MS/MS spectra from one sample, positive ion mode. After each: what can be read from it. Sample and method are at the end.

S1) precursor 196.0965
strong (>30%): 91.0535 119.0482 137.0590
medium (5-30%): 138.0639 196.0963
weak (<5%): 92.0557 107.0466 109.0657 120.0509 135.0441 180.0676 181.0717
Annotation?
Ion formula C10H14NO3+; adduct and structure open. Likely class: Phenols. Confidence 1.00. It comes off at 63 s.
Peak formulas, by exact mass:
- 196.0963: C10H14NO3+ precursor
- 137.0590: C8H9O2+
- 135.0441: C8H7O2+
- 119.0482: C8H7O+
- 91.0535: C7H7+

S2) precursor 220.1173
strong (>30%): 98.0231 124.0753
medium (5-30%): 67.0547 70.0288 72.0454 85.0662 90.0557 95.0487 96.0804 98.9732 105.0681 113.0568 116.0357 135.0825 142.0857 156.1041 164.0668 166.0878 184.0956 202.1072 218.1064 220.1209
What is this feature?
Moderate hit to pantothenic acid, CC(C)(CO)C(O)C(=O)NCCC(=O)O; C9H17NO5 as [M+H]+. The formula is firmer than the structure. Class: Organooxygen compounds. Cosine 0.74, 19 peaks. It comes off at 39 s.
Peak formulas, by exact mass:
- 202.1072: C9H16NO4+
- 184.0956: C9H14NO3+
- 142.0857: C7H12NO2+
- 124.0753: C7H10NO+
- 98.0231: C4H4NO2+
- 96.0804: C6H10N+
- 95.0487: C6H7O+
- 70.0288: C3H4NO+
- 67.0547: C5H7+

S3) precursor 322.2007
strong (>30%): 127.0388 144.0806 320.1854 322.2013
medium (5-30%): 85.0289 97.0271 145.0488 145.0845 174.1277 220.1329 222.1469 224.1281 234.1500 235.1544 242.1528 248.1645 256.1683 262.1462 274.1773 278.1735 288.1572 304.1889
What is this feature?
Formula C18H27NO4 ([M+H]+), rings plus double bonds: 6. No structure assigned. It comes off at 71 s.
Peak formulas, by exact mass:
- 322.2013: C18H28NO4+ precursor
- 304.1889: C18H26NO3+
- 288.1572: C17H22NO3+
- 278.1735: C16H24NO3+
- 274.1773: C17H24NO2+
- 256.1683: C17H22NO+
- 248.1645: C15H22NO2+
- 242.1528: C16H20NO+
- 235.1544: C14H21NO2+•
- 224.1281: C12H18NO3+
- 222.1469: C13H20NO2+
- 220.1329: C13H18NO2+
- 174.1277: C12H16N+
- 145.0488: C6H9O4+
- 144.0806: C10H10N+
- 127.0388: C6H7O3+
- 97.0271: C5H5O2+
- 85.0289: C4H5O2+

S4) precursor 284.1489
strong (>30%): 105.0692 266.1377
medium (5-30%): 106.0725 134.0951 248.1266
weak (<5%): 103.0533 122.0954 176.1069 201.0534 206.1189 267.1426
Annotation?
Level 3: related to the [M+H]+ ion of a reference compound, OCC(O)C(O)C(O)CNCCc1ccccc1, with +CO (+27.9949 Da). Ion C14H22NO5+, neutral C14H21NO5. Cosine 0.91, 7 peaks. It comes off at 45 s.
Peak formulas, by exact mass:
- 266.1377: C14H20NO4+
- 248.1266: C14H18NO3+
- 176.1069: C11H14NO+
- 134.0951: C9H12N+
- 122.0954: C8H12N+
- 105.0692: C8H9+

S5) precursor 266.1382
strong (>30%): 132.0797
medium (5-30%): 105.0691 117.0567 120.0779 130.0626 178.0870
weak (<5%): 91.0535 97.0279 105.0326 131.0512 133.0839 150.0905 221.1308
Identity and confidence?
Ion formula C14H20NO4+; adduct and structure open. Confidence 0.98. It comes off at 93 s.
Peak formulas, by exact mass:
- 150.0905: C9H12NO+
- 132.0797: C9H10N+
- 105.0691: C8H9+
- 105.0326: C7H5O+
- 97.0279: C5H5O2+

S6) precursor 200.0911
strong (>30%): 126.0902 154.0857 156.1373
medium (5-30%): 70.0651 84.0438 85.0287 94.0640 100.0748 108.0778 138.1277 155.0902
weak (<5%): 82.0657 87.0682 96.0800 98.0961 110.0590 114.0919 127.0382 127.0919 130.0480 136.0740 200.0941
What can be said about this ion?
Ion formula C9H14NO4+; adduct and structure open. Likely class: Carboxylic acids and derivatives. Confidence 0.99. It comes off at 37 s.
Peak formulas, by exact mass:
- 154.0857: C8H12NO2+
- 127.0382: C6H7O3+
- 126.0902: C7H12NO+
- 110.0590: C6H8NO+
- 100.0748: C5H10NO+
- 94.0640: C6H8N+
- 85.0287: C4H5O2+
- 84.0438: C4H6NO+
- 70.0651: C4H8N+

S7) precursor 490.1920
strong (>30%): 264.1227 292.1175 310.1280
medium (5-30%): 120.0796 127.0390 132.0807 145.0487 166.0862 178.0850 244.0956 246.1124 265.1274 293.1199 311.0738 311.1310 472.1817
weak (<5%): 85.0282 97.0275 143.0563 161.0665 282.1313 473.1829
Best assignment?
Ion formula C21H32NO12+; adduct and structure open. Likely class: Carboxylic acids and derivatives. Confidence 1.00. It comes off at 36 s.
Peak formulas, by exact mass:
- 472.1817: C21H30NO11+
- 311.0738: C14H15O8+
- 310.1280: C15H20NO6+
- 292.1175: C15H18NO5+
- 282.1313: C14H20NO5+
- 264.1227: C14H18NO4+
- 246.1124: C14H16NO3+
- 244.0956: C14H14NO3+
- 178.0850: C10H12NO2+
- 166.0862: C9H12NO2+
- 145.0487: C6H9O4+
- 132.0807: C9H10N+
- 127.0390: C6H7O3+
- 120.0796: C8H10N+
- 97.0275: C5H5O2+
- 85.0282: C4H5O2+

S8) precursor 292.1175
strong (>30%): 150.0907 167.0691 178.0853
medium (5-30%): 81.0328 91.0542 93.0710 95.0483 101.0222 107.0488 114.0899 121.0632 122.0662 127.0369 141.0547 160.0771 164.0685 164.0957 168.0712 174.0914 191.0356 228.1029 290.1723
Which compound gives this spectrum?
Ion formula C15H18NO5+; adduct and structure open. Confidence 0.93. It comes off at 64 s.
Peak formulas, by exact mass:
- 178.0853: C10H12NO2+
- 174.0914: C11H12NO+
- 167.0691: C9H11O3+
- 150.0907: C9H12NO+
- 141.0547: C7H9O3+
- 114.0899: C6H12NO+
- 107.0488: C7H7O+
- 101.0222: C4H5O3+
- 95.0483: C6H7O+
- 91.0542: C7H7+
- 81.0328: C5H5O+

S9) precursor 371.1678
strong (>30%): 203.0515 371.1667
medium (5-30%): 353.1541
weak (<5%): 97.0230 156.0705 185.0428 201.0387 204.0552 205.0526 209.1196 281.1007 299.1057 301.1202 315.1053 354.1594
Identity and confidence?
Ion C16H28NaO8+, likely [M+Na]+ of C16H28O8; structure open. Confidence 0.96. It comes off at 98 s.
Peak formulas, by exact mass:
- 371.1667: C16H28NaO8+ precursor
- 353.1541: C16H26NaO7+
- 315.1053: C12H20NaO8+
- 203.0515: C6H12NaO6+
- 201.0387: C8H9O6+
- 185.0428: C8H9O5+

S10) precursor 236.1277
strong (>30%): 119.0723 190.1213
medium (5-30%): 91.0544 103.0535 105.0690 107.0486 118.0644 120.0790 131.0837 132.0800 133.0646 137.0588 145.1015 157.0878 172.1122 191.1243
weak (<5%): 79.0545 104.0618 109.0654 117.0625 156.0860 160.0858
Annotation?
Ion C13H18NO3+, likely [M+H]+ of C13H17NO3; structure open. Likely class: Carboxylic acids and derivatives. Confidence 0.90. It comes off at 67 s.
Candidates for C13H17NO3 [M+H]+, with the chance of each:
- CC(=O)C(C)NC(Cc1ccccc1)C(=O)O (in silico): 19%
- something else: 81%
Peak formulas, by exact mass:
- 190.1213: C12H16NO+
- 172.1122: C12H14N+
- 157.0878: C11H11N+•
- 145.1015: C11H13+
- 137.0588: C8H9O2+
- 133.0646: C9H9O+
- 132.0800: C9H10N+
- 119.0723: C8H9N+•
- 118.0644: C8H8N+
- 107.0486: C7H7O+
- 105.0690: C8H9+
- 103.0535: C8H7+
- 91.0544: C7H7+
- 79.0545: C6H7+

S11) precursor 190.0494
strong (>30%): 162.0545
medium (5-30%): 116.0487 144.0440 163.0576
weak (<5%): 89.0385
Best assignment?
[M+H]+, C10H7NO3, O=C(O)c1cc(=O)c2ccccc2[nH]1, Kynurenic acid [level 2] The isomer 1-oxo-1,2-dihydroisoquinoline-3-carboxylic acid (O=C(O)c1cc2ccccc2c(=O)[nH]1) fits about as well. Belongs to Organoheterocyclic compounds / Quinolines and derivatives. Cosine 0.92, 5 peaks. It comes off at 81 s.
Peak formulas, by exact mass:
- 162.0545: C9H8NO2+
- 144.0440: C9H6NO+
- 116.0487: C8H6N+
- 89.0385: C7H5+

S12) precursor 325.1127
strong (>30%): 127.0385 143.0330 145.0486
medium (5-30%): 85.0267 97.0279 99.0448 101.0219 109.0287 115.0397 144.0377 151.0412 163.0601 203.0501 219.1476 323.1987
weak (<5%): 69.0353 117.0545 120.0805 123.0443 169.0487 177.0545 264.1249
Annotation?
Ion formula C12H21O10+; adduct and structure open. Confidence 1.00. It comes off at 51 s.
Peak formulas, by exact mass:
- 177.0545: C10H9O3+
- 163.0601: C6H11O5+
- 145.0486: C6H9O4+
- 143.0330: C6H7O4+
- 127.0385: C6H7O3+
- 109.0287: C6H5O2+
- 101.0219: C4H5O3+
- 97.0279: C5H5O2+

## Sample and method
Source given for the study: food metagenome
MS platform: maXis
Preparation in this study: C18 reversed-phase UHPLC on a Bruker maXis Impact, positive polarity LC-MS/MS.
Material: Raw Honey
Setting: food
Method: maXis Impact C18 RP-UHPLC positive mode
Study: GFOP CMI workshop test data
